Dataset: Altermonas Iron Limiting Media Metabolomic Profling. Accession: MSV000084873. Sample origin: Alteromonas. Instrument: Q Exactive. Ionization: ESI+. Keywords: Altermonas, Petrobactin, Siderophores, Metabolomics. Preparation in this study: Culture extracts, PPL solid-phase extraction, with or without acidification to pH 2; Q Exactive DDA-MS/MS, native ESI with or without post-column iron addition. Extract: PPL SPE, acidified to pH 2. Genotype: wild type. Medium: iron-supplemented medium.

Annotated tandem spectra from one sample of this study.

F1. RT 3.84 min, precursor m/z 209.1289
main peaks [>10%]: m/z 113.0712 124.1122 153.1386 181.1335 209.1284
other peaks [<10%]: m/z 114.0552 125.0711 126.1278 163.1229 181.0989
Ion formula C11H17N2O2+; adduct and structure open. (p = 0.94)

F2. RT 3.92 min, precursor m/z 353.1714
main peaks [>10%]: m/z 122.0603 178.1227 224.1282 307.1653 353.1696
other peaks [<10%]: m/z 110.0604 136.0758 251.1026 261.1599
Likely formula C17H24N2O6 ([M+H]+, ion C17H25N2O6+). (p = 0.71)

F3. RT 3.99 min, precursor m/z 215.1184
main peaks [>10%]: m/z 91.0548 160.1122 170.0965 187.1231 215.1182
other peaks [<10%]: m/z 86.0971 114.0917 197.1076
Ion formula C13H15N2O+; adduct and structure open. (p = 0.97)

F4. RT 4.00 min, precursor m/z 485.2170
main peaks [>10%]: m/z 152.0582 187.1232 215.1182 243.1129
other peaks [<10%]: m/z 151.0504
Ion formula C28H29N4O4+; adduct and structure open. (p = 0.92)

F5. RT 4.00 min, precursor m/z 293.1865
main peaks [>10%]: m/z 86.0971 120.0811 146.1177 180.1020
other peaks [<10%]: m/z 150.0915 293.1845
Ion formula C16H25N2O3+; adduct and structure open. Likely class: Carboxylic acids and derivatives. (p = 1.00)

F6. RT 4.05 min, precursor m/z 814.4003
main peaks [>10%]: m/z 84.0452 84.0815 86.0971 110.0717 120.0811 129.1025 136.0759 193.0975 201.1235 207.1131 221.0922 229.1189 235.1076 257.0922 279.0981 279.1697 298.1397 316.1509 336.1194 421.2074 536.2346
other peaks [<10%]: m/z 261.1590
Likely formula C39H55N7O12 ([M+H]+, ion C39H56N7O12+). (p = 0.92)

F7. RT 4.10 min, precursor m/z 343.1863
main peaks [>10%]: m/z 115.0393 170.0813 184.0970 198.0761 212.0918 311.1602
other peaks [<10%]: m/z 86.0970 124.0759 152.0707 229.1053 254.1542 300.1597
Likely formula C16H26N2O6 ([M+H]+, ion C16H27N2O6+). (p = 0.99)

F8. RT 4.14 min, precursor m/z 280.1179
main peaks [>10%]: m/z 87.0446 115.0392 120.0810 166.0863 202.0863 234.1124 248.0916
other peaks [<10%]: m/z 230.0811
Likely formula C14H17NO5 ([M+H]+, ion C14H18NO5+). Likely class: Carboxylic acids and derivatives. (p = 0.99).
Possible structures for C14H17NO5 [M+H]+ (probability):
19% 2-[(4-methoxy-4-oxobutanoyl)amino]-3-phenylpropanoic acid, COC(=O)CCC(=O)NC(Cc1ccccc1)C(=O)O (in silico)
81% not listed

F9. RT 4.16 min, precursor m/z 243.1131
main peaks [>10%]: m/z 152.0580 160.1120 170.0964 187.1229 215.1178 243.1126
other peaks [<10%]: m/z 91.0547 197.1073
Ion formula C14H15N2O2+; adduct and structure open. (p = 0.99)

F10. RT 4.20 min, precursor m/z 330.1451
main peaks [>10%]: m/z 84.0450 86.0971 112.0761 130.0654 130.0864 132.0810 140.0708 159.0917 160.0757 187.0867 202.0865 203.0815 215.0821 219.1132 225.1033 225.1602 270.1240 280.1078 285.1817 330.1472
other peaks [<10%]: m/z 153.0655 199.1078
Likely formula C17H19N3O4 ([M+H]+, ion C17H20N3O4+). (p = 0.84).
Possible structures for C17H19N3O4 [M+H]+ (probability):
19% COC(=O)C(Cc1c[nH]c2ccccc12)NC(=O)C1CCC(=O)N1 (in silico)
81% not listed

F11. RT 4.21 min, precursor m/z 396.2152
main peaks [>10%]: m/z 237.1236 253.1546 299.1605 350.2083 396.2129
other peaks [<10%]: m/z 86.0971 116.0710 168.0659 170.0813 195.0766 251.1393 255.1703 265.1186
Likely formula C19H29N3O6 ([M+H]+, ion C19H30N3O6+). (p = 0.96)

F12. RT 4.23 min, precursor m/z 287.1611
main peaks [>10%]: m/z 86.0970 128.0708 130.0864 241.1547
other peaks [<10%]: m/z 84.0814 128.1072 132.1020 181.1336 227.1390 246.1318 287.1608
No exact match. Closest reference: Pro-ile, CCC(C)C(NC(=O)C1CCCN1)C(=O)O ([M+H]+ 229.1547), shifted by +58.0055 (+C2H2O2). Likely C13H22N2O5, observed as [M+H]+. Treat the relationship as a lead only.

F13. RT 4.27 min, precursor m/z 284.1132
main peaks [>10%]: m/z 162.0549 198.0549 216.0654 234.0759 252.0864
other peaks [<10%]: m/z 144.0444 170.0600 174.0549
Likely formula C13H17NO6 ([M+H]+, ion C13H18NO6+). (p = 0.99)

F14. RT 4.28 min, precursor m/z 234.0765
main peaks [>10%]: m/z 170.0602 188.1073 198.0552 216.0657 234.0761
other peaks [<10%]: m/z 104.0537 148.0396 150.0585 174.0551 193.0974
Ion formula C12H12NO4+; adduct and structure open. (p = 1.00)

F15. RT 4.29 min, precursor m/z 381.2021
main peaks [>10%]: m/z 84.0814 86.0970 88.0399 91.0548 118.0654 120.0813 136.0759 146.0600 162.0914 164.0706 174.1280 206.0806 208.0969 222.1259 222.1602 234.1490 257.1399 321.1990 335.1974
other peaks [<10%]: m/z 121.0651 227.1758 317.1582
Likely formula C19H28N2O6 ([M+H]+, ion C19H29N2O6+). (p = 0.81)

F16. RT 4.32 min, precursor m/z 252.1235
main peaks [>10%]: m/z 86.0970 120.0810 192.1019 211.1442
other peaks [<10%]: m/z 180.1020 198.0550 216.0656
Likely formula C13H17NO4 ([M+H]+, ion C13H18NO4+). (p = 0.93)

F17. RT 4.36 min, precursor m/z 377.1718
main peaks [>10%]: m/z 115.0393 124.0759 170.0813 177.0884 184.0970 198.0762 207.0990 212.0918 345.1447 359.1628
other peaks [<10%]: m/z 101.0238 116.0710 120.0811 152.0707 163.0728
Likely formula C19H24N2O6 ([M+H]+, ion C19H25N2O6+). Likely class: Carboxylic acids and derivatives. (p = 0.99)

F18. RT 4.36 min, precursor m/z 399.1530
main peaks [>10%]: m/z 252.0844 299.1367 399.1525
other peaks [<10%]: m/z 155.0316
Likely formula C19H24N2O6 ([M+Na]+, ion C19H24N2NaO6+). Another ion of the same compound would help confirm this. (p = 0.93)

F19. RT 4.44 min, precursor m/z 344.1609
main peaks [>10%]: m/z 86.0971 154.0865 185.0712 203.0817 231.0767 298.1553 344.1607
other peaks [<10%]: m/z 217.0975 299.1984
Likely formula C18H21N3O4 ([M+H]+, ion C18H22N3O4+). (p = 0.77)

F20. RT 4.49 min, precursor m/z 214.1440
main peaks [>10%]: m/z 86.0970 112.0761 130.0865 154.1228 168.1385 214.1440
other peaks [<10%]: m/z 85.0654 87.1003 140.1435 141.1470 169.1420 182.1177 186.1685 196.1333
Likely formula C11H19NO3 ([M+H]+, ion C11H20NO3+). (p = 0.99)
